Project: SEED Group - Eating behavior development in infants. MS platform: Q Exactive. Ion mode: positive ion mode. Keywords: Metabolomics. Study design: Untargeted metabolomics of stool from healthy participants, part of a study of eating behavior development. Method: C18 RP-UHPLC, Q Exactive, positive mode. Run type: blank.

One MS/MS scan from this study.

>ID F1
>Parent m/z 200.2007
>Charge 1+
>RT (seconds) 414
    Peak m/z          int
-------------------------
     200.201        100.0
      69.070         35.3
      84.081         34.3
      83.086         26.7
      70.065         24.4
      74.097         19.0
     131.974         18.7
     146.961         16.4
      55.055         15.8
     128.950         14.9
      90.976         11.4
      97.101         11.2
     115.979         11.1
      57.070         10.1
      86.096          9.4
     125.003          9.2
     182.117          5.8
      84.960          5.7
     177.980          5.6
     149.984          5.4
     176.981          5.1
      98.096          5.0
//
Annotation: C12H26NO+; most likely C12H25NO as [M+H]+. No structure assigned. Confidence 0.90.
Fragment ions: 55.055 = C4H7+ | 57.070 = C4H9+ | 69.070 = C5H9+ | 70.065 = C4H8N+ | 74.097 = C4H12N+ | 83.086 = C6H11+ | 84.081 = C5H10N+ | 86.096 = C5H12N+ | 97.101 = C7H13+ | 98.096 = C6H12N+ | 200.201 = precursor
